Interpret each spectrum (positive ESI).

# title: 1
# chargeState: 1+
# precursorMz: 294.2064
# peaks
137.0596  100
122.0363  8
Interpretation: The ion is C17H28NO3+. Confidence 1.00. Energy setting: 27.5.
Peak formulas, by exact mass: 137.0596 C8H9O2+

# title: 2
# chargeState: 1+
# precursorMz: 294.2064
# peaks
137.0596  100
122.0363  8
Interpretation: The ion is C17H28NO3+. Confidence 1.00. Energy setting: 27.5.
Peak formulas, by exact mass: 137.0596 C8H9O2+

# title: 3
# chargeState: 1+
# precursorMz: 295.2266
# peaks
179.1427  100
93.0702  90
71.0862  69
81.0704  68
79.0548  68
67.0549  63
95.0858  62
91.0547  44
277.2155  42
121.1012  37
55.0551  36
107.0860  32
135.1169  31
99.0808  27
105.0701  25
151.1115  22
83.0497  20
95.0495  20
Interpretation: Lipid FA 18:3;O (C18H30O3, [M+H]+), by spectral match. Only the carbons, unsaturation and extra oxygens of the chain are known. Energy setting: 27.5.
Peak formulas, by exact mass: 55.0551 C4H7+ | 67.0549 C5H7+ | 71.0862 C5H11+ | 79.0548 C6H7+ | 81.0704 C6H9+ | 83.0497 C5H7O+ | 91.0547 C7H7+ | 93.0702 C7H9+ | 95.0495 C6H7O+ | 95.0858 C7H11+ | 99.0808 C6H11O+ | 105.0701 C8H9+ | 107.0860 C8H11+ | 121.1012 C9H13+ | 135.1169 C10H15+ | 151.1115 C10H15O+ | 179.1427 C12H19O+ | 277.2155 C18H29O2+ (loss of H2O)

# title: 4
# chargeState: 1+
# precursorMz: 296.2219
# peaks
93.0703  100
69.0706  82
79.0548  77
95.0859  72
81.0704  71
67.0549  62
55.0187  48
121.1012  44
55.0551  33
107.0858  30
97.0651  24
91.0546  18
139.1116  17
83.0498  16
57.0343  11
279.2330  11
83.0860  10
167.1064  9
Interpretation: The ion is C17H30NO3+. Confidence 1.00. Energy setting: 27.5.
Peak formulas, by exact mass: 55.0187 C3H3O+ | 55.0551 C4H7+ | 57.0343 C3H5O+ | 67.0549 C5H7+ | 69.0706 C5H9+ | 79.0548 C6H7+ | 81.0704 C6H9+ | 83.0498 C5H7O+ | 83.0860 C6H11+ | 91.0546 C7H7+ | 93.0703 C7H9+ | 95.0859 C7H11+ | 97.0651 C6H9O+ | 107.0858 C8H11+ | 121.1012 C9H13+ | 139.1116 C9H15O+ | 167.1064 C10H15O2+

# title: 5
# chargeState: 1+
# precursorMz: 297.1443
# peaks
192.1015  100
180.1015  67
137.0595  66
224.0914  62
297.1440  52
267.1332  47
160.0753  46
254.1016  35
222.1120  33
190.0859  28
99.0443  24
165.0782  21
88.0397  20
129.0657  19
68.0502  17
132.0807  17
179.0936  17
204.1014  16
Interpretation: Ion formula probably C14H21N2O5+. Confidence 0.77. Energy setting: 27.5.
Peak formulas, by exact mass: 68.0502 C4H6N+ | 88.0397 C3H6NO2+ | 99.0443 C5H7O2+ | 129.0657 C5H9N2O2+ | 132.0807 C9H10N+ | 137.0595 C8H9O2+ | 160.0753 C10H10NO+ | 165.0782 C9H11NO2+• | 179.0936 C10H13NO2+• | 180.1015 C10H14NO2+ | 190.0859 C11H12NO2+ | 192.1015 C11H14NO2+ | 204.1014 C12H14NO2+ (loss of C2H7NO3) | 222.1120 C12H16NO3+ (loss of C2H5NO2) | 224.0914 C11H14NO4+ (loss of C3H7NO) | 254.1016 C12H16NO5+ (loss of C2H5N) | 267.1332 C13H19N2O4+ (loss of CH2O) | 297.1440 C14H21N2O5+ precursor

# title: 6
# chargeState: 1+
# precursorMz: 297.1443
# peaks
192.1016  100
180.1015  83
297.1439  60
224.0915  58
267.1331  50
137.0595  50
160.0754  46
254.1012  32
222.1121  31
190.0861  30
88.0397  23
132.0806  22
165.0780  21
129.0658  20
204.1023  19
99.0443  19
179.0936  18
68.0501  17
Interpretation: Ion formula probably C14H21N2O5+. Confidence 0.77. Energy setting: 27.5.
Peak formulas, by exact mass: 68.0501 C4H6N+ | 88.0397 C3H6NO2+ | 99.0443 C5H7O2+ | 129.0658 C5H9N2O2+ | 132.0806 C9H10N+ | 137.0595 C8H9O2+ | 160.0754 C10H10NO+ | 165.0780 C9H11NO2+• | 179.0936 C10H13NO2+• | 180.1015 C10H14NO2+ | 190.0861 C11H12NO2+ | 192.1016 C11H14NO2+ | 204.1023 C12H14NO2+ (loss of C2H7NO3) | 222.1121 C12H16NO3+ (loss of C2H5NO2) | 224.0915 C11H14NO4+ (loss of C3H7NO) | 267.1331 C13H19N2O4+ (loss of CH2O) | 297.1439 C14H21N2O5+ precursor

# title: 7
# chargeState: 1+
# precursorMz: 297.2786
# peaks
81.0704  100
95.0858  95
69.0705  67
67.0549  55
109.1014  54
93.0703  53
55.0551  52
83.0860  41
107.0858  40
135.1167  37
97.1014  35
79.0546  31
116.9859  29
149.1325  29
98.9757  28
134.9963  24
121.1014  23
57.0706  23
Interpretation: C19H37O2+; most likely C19H36O2 as [M+H]+. No structure assigned. Confidence 0.73. Energy setting: 27.5.
Peak formulas, by exact mass: 55.0551 C4H7+ | 57.0706 C4H9+ | 67.0549 C5H7+ | 69.0705 C5H9+ | 79.0546 C6H7+ | 81.0704 C6H9+ | 83.0860 C6H11+ | 93.0703 C7H9+ | 95.0858 C7H11+ | 97.1014 C7H13+ | 107.0858 C8H11+ | 109.1014 C8H13+ | 121.1014 C9H13+ | 135.1167 C10H15+ | 149.1325 C11H17+

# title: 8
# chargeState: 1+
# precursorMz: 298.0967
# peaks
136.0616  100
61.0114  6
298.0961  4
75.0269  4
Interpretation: 5'-methylthioadenosine, CSCC1OC(n2cnc3c(N)ncnc32)C(O)C1O; C11H15N5O3S, [M+H]+. No standard was run. Confidence 0.96. Energy setting: 27.5.
Peak formulas, by exact mass: 61.0114 C2H5S+ | 136.0616 C5H6N5+ protonated adenine | 298.0961 C11H16N5O3S+ precursor
Candidates for C11H15N5O3S [M+H]+, with the chance of each: 5'-methylthioadenosine, CSCC1OC(n2cnc3c(N)ncnc32)C(O)C1O, p=0.96 | something else, p=0.04

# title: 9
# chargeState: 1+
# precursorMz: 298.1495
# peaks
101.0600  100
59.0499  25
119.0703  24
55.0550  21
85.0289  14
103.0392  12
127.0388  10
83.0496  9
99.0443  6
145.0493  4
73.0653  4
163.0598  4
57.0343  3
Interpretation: C11H24NO8+; most likely C11H20O8 as [M+NH4]+. No structure assigned. Confidence 0.96. Energy setting: 27.5.
Peak formulas, by exact mass: 55.0550 C4H7+ | 59.0499 C3H7O+ | 73.0653 C4H9O+ | 83.0496 C5H7O+ | 85.0289 C4H5O2+ | 99.0443 C5H7O2+ | 101.0600 C5H9O2+ | 103.0392 C4H7O3+ | 119.0703 C5H11O3+ | 127.0388 C6H7O3+ | 145.0493 C6H9O4+

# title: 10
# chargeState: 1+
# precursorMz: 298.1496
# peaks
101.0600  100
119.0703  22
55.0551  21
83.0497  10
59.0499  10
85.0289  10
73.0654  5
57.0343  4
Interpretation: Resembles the [M+NH4]+ spectrum of 2-methylidene-4-[(2R,3R,4S,5S,6R)-3,4,5-trihydroxy-6-(hydroxymethyl)oxan-2-yl]oxybutanoic acid (C=C(CCOC1OC(CO)C(O)C(O)C1O)C(=O)O, m/z 296.1340); the precursor differs by +H2. Formula C11H20O8, [M+NH4]+. The link is tentative. Energy setting: 27.5.
Peak formulas, by exact mass: 55.0551 C4H7+ | 57.0343 C3H5O+ | 59.0499 C3H7O+ | 73.0654 C4H9O+ | 83.0497 C5H7O+ | 85.0289 C4H5O2+ | 101.0600 C5H9O2+

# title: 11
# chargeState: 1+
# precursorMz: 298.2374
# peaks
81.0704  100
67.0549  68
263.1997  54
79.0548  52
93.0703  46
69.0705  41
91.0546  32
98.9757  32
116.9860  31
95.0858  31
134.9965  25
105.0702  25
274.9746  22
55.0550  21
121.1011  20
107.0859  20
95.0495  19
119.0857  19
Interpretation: The ion is C17H32NO3+. Confidence 1.00. Energy setting: 27.5.
Peak formulas, by exact mass: 55.0550 C4H7+ | 67.0549 C5H7+ | 69.0705 C5H9+ | 79.0548 C6H7+ | 81.0704 C6H9+ | 91.0546 C7H7+ | 93.0703 C7H9+ | 95.0495 C6H7O+ | 95.0858 C7H11+ | 105.0702 C8H9+ | 107.0859 C8H11+ | 119.0857 C9H11+ | 121.1011 C9H13+ | 263.1997 C17H27O2+ (loss of H2O + NH3)

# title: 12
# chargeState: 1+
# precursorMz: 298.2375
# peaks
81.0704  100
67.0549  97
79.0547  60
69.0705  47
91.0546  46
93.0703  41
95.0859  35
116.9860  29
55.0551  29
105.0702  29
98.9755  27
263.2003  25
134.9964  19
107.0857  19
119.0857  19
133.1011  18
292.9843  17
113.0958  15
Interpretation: The ion is C17H32NO3+. Confidence 1.00. Energy setting: 27.5.
Peak formulas, by exact mass: 55.0551 C4H7+ | 67.0549 C5H7+ | 69.0705 C5H9+ | 79.0547 C6H7+ | 81.0704 C6H9+ | 91.0546 C7H7+ | 93.0703 C7H9+ | 95.0859 C7H11+ | 105.0702 C8H9+ | 107.0857 C8H11+ | 113.0958 C7H13O+ | 119.0857 C9H11+ | 133.1011 C10H13+ | 263.2003 C17H27O2+ (loss of H2O + NH3)

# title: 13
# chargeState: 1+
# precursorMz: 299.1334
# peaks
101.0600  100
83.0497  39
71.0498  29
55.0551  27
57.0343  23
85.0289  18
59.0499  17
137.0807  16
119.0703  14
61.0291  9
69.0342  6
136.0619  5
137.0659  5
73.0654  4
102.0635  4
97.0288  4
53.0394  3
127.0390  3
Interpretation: C11H23O9+; most likely C11H22O9 as [M+H]+. No structure assigned. Confidence 0.99. Energy setting: 27.5.
Peak formulas, by exact mass: 55.0551 C4H7+ | 57.0343 C3H5O+ | 59.0499 C3H7O+ | 61.0291 C2H5O2+ | 69.0342 C4H5O+ | 71.0498 C4H7O+ | 73.0654 C4H9O+ | 83.0497 C5H7O+ | 85.0289 C4H5O2+ | 101.0600 C5H9O2+ | 119.0703 C5H11O3+ | 137.0807 C5H13O4+

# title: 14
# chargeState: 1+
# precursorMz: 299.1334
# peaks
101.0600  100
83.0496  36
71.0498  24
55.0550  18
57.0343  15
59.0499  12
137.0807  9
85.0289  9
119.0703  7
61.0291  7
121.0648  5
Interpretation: C11H23O9+; most likely C11H22O9 as [M+H]+. No structure assigned. Confidence 0.99. Energy setting: 27.5.
Peak formulas, by exact mass: 55.0550 C4H7+ | 57.0343 C3H5O+ | 59.0499 C3H7O+ | 61.0291 C2H5O2+ | 71.0498 C4H7O+ | 83.0496 C5H7O+ | 85.0289 C4H5O2+ | 101.0600 C5H9O2+ | 119.0703 C5H11O3+ | 121.0648 C8H9O+ | 137.0807 C5H13O4+

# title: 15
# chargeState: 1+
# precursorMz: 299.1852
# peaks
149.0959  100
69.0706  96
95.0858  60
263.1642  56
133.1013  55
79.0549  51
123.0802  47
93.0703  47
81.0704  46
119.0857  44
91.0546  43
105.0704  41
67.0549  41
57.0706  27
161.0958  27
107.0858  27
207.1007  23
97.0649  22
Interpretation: Level 3: related to the [M+H]+ ion of 1,5,9-trihydroxy-5,7,7-trimethyl-4,5a,6,8,8a,9-hexahydro-1H-azuleno[5,6-c]furan-3-one, CC1(C)CC2C(O)C3=C(CC(C)(O)C2C1)C(=O)OC3O, with +CH4 (+16.0313 Da). So [M+H]+ of C16H26O5. The formula is firmer than the structure. Energy setting: 27.5.
Peak formulas, by exact mass: 57.0706 C4H9+ | 67.0549 C5H7+ | 69.0706 C5H9+ | 79.0549 C6H7+ | 81.0704 C6H9+ | 91.0546 C7H7+ | 93.0703 C7H9+ | 95.0858 C7H11+ | 97.0649 C6H9O+ | 105.0704 C8H9+ | 107.0858 C8H11+ | 119.0857 C9H11+ | 123.0802 C8H11O+ | 133.1013 C10H13+ | 149.0959 C10H13O+

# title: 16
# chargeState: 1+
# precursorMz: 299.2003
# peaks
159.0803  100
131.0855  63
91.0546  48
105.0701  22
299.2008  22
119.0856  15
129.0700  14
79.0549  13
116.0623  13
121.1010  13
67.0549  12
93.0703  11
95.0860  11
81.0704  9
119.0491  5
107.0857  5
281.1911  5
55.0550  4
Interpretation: The ion is C20H27O2+. Confidence 1.00. Energy setting: 27.5.
Peak formulas, by exact mass: 55.0550 C4H7+ | 67.0549 C5H7+ | 79.0549 C6H7+ | 81.0704 C6H9+ | 91.0546 C7H7+ | 93.0703 C7H9+ | 95.0860 C7H11+ | 105.0701 C8H9+ | 107.0857 C8H11+ | 116.0623 C9H8+• | 119.0491 C8H7O+ | 119.0856 C9H11+ | 121.1010 C9H13+ | 129.0700 C10H9+ | 131.0855 C10H11+ | 159.0803 C11H11O+ | 281.1911 C20H25O+ (loss of H2O) | 299.2008 C20H27O2+ precursor

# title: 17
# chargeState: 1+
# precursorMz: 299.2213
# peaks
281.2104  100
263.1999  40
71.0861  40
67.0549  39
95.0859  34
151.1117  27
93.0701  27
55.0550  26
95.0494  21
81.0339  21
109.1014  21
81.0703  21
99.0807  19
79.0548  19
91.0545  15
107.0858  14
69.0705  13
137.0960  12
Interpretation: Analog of FA 18:2;O; mass difference +1.9793, +O -CH2. Ion C17H31O4+, neutral C17H30O4. The link is tentative. Energy setting: 27.5.
Peak formulas, by exact mass: 55.0550 C4H7+ | 67.0549 C5H7+ | 69.0705 C5H9+ | 71.0861 C5H11+ | 79.0548 C6H7+ | 81.0339 C5H5O+ | 81.0703 C6H9+ | 91.0545 C7H7+ | 93.0701 C7H9+ | 95.0494 C6H7O+ | 95.0859 C7H11+ | 99.0807 C6H11O+ | 107.0858 C8H11+ | 109.1014 C8H13+ | 137.0960 C9H13O+ | 151.1117 C10H15O+ | 263.1999 C17H27O2+ (loss of 2 H2O) | 281.2104 C17H29O3+ (loss of H2O)

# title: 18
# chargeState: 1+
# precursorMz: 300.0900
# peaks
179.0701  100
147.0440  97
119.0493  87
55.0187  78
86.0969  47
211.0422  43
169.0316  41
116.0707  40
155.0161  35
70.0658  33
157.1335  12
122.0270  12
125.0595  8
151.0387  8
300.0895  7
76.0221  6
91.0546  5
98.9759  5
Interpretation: C13H18NO5S+; most likely C13H17NO5S as [M+H]+. No structure assigned. Confidence 0.97. Energy setting: 27.5.
Peak formulas, by exact mass: 55.0187 C3H3O+ | 70.0658 C4H8N+ | 76.0221 C2H6NS+ | 86.0969 C5H12N+ | 91.0546 C7H7+ | 116.0707 C5H10NO2+ | 119.0493 C8H7O+ | 122.0270 C3H8NO2S+ | 125.0595 C7H9O2+ | 147.0440 C9H7O2+ | 151.0387 C8H7O3+ | 155.0161 C7H7O2S+ | 169.0316 C8H9O2S+ | 179.0701 C10H11O3+ | 211.0422 C10H11O3S+ (loss of C3H7NO2) | 300.0895 C13H18NO5S+ precursor
Candidates for C13H17NO5S [M+H]+, with the chance of each: COc1cc(C(=O)CCSCC(N)C(=O)O)ccc1O (in silico), p=0.16 | something else, p=0.84

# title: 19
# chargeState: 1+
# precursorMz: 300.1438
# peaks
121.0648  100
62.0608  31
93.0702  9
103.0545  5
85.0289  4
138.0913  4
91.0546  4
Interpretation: C14H22NO6+; most likely C14H21NO6 as [M+H]+. No structure assigned. Confidence 0.94. Energy setting: 27.5.
Peak formulas, by exact mass: 62.0608 C2H8NO+ | 85.0289 C4H5O2+ | 93.0702 C7H9+ | 103.0545 C8H7+ | 121.0648 C8H9O+ | 138.0913 C8H12NO+
Candidates for C14H21NO6 [M+H]+, with the chance of each: NCCc1ccc(OC2OC(CO)C(O)C(O)C2O)cc1 (in silico), p=0.15 | something else, p=0.85

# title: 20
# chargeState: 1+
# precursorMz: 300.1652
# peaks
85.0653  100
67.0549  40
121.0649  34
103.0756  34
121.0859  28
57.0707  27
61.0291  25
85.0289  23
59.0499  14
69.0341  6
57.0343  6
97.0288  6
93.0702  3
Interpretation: C11H26NO8+; most likely C11H22O8 as [M+NH4]+. No structure assigned. Confidence 0.98. Energy setting: 27.5.
Peak formulas, by exact mass: 57.0343 C3H5O+ | 57.0707 C4H9+ | 59.0499 C3H7O+ | 61.0291 C2H5O2+ | 67.0549 C5H7+ | 69.0341 C4H5O+ | 85.0289 C4H5O2+ | 85.0653 C5H9O+ | 97.0288 C5H5O2+ | 103.0756 C5H11O2+ | 121.0649 C8H9O+ | 121.0859 C5H13O3+

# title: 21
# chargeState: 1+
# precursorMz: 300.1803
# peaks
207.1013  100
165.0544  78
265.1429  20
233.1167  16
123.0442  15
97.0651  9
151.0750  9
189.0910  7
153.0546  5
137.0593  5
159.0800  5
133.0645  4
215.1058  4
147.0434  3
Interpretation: C15H26NO5+; most likely C15H22O5 as [M+NH4]+. No structure assigned. Confidence 0.99. Energy setting: 27.5.
Peak formulas, by exact mass: 97.0651 C6H9O+ | 123.0442 C7H7O2+ | 137.0593 C8H9O2+ | 151.0750 C9H11O2+ | 153.0546 C8H9O3+ | 159.0800 C11H11O+ | 165.0544 C9H9O3+ | 189.0910 C12H13O2+ | 207.1013 C12H15O3+ (loss of C3H11NO2) | 233.1167 C14H17O3+ (loss of CH9NO2) | 265.1429 C15H21O4+ (loss of H2O + NH3)

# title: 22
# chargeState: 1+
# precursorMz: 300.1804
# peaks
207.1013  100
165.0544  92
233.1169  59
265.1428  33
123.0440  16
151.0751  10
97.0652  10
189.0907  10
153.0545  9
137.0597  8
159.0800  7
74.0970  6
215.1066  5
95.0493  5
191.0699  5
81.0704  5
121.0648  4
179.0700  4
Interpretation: C15H26NO5+; most likely C15H22O5 as [M+NH4]+. No structure assigned. Confidence 0.99. Energy setting: 27.5.
Peak formulas, by exact mass: 81.0704 C6H9+ | 95.0493 C6H7O+ | 97.0652 C6H9O+ | 121.0648 C8H9O+ | 123.0440 C7H7O2+ | 137.0597 C8H9O2+ | 151.0751 C9H11O2+ | 153.0545 C8H9O3+ | 159.0800 C11H11O+ | 165.0544 C9H9O3+ | 189.0907 C12H13O2+ | 207.1013 C12H15O3+ (loss of C3H11NO2) | 215.1066 C14H15O2+ (loss of CH11NO3) | 233.1169 C14H17O3+ (loss of CH9NO2) | 265.1428 C15H21O4+ (loss of H2O + NH3)

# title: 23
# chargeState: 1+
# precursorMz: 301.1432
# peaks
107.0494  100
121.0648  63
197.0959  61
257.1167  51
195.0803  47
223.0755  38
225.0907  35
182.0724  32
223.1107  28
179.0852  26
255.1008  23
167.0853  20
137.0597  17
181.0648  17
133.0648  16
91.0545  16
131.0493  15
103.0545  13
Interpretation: C18H21O4+; most likely C18H20O4 as [M+H]+. No structure assigned. Confidence 0.90. Energy setting: 27.5.
Peak formulas, by exact mass: 91.0545 C7H7+ | 103.0545 C8H7+ | 107.0494 C7H7O+ | 121.0648 C8H9O+ | 131.0493 C9H7O+ | 133.0648 C9H9O+ | 137.0597 C8H9O2+ | 167.0853 C13H11+ | 179.0852 C14H11+ | 181.0648 C13H9O+ | 182.0724 C13H10O+• | 195.0803 C14H11O+ | 197.0959 C14H13O+ | 223.0755 C15H11O2+ (loss of C3H10O2) | 225.0907 C15H13O2+ (loss of C3H8O2) | 255.1008 C16H15O3+ (loss of C2H6O) | 257.1167 C16H17O3+ (loss of C2H4O)

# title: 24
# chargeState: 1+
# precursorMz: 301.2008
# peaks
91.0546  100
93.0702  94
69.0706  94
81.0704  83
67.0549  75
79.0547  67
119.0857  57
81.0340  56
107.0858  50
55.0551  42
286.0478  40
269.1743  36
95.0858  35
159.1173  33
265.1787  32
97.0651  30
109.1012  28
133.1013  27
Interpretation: The ion is C16H29O5+. Confidence 0.97. Energy setting: 27.5.
Peak formulas, by exact mass: 55.0551 C4H7+ | 67.0549 C5H7+ | 69.0706 C5H9+ | 79.0547 C6H7+ | 81.0340 C5H5O+ | 81.0704 C6H9+ | 91.0546 C7H7+ | 93.0702 C7H9+ | 95.0858 C7H11+ | 97.0651 C6H9O+ | 107.0858 C8H11+ | 109.1012 C8H13+ | 119.0857 C9H11+ | 133.1013 C10H13+ | 159.1173 C12H15+ | 269.1743 C15H25O4+ (loss of CH4O)

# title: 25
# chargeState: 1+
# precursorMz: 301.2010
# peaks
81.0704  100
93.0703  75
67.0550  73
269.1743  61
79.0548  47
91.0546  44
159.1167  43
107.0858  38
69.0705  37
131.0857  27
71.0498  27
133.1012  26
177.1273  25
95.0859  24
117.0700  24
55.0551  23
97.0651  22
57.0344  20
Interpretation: The ion is C16H29O5+. Confidence 0.97. Energy setting: 27.5.
Peak formulas, by exact mass: 55.0551 C4H7+ | 57.0344 C3H5O+ | 67.0550 C5H7+ | 69.0705 C5H9+ | 71.0498 C4H7O+ | 79.0548 C6H7+ | 81.0704 C6H9+ | 91.0546 C7H7+ | 93.0703 C7H9+ | 95.0859 C7H11+ | 97.0651 C6H9O+ | 107.0858 C8H11+ | 117.0700 C9H9+ | 131.0857 C10H11+ | 133.1012 C10H13+ | 159.1167 C12H15+ | 269.1743 C15H25O4+ (loss of CH4O)

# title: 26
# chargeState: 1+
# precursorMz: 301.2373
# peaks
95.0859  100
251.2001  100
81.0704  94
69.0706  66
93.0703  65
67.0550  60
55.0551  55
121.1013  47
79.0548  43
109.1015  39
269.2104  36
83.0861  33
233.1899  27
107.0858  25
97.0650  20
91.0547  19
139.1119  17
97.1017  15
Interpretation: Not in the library, but it fragments like a known compound (O=C(O)CCCCCCCCCCC(=O)CCCCC(=O)O) offset by -13.9793 = +H2 -O. Ion C17H33O4+, neutral C17H32O4. Likely change: a carbonyl reduced to CH2. Treat the relationship as a lead only. Energy setting: 27.5.
Peak formulas, by exact mass: 55.0551 C4H7+ | 67.0550 C5H7+ | 69.0706 C5H9+ | 79.0548 C6H7+ | 81.0704 C6H9+ | 83.0861 C6H11+ | 91.0547 C7H7+ | 93.0703 C7H9+ | 95.0859 C7H11+ | 97.0650 C6H9O+ | 97.1017 C7H13+ | 107.0858 C8H11+ | 109.1015 C8H13+ | 121.1013 C9H13+ | 233.1899 C16H25O+ (loss of CH8O3) | 251.2001 C16H27O2+ (loss of CH6O2)

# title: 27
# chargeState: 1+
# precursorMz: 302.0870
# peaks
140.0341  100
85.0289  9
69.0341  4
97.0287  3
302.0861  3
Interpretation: The ion is C12H16NO8+. Confidence 1.00. Energy setting: 27.5.
Peak formulas, by exact mass: 85.0289 C4H5O2+ | 140.0341 C6H6NO3+ | 302.0861 C12H16NO8+ precursor

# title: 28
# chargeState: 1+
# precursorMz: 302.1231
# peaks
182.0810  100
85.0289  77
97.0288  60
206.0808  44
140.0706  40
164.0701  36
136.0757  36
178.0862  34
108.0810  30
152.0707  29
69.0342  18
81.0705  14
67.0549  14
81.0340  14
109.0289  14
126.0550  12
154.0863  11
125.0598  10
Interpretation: The ion is C13H20NO7+. Confidence 0.99. Energy setting: 27.5.
Peak formulas, by exact mass: 67.0549 C5H7+ | 69.0342 C4H5O+ | 81.0340 C5H5O+ | 81.0705 C6H9+ | 85.0289 C4H5O2+ | 97.0288 C5H5O2+ | 108.0810 C7H10N+ | 109.0289 C6H5O2+ | 125.0598 C7H9O2+ | 126.0550 C6H8NO2+ | 136.0757 C8H10NO+ | 140.0706 C7H10NO2+ | 152.0707 C8H10NO2+ | 154.0863 C8H12NO2+ | 164.0701 C9H10NO2+ | 178.0862 C10H12NO2+ | 182.0810 C9H12NO3+ | 206.0808 C11H12NO3+ (loss of C2H8O4)

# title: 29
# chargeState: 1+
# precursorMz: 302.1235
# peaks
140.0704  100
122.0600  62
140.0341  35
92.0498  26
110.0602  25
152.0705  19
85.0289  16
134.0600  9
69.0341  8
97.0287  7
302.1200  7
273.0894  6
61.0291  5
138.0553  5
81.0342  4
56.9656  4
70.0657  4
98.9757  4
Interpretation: C13H20NO7+; most likely C13H19NO7 as [M+H]+. No structure assigned. Confidence 0.99. Energy setting: 27.5.
Peak formulas, by exact mass: 61.0291 C2H5O2+ | 69.0341 C4H5O+ | 81.0342 C5H5O+ | 85.0289 C4H5O2+ | 92.0498 C6H6N+ | 97.0287 C5H5O2+ | 110.0602 C6H8NO+ | 122.0600 C7H8NO+ | 134.0600 C8H8NO+ | 138.0553 C7H8NO2+ | 140.0341 C6H6NO3+ | 140.0704 C7H10NO2+ | 152.0705 C8H10NO2+

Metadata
Organism listed for the study: Cycas revoluta
Mass spectrometer: Q Exactive
Dataset: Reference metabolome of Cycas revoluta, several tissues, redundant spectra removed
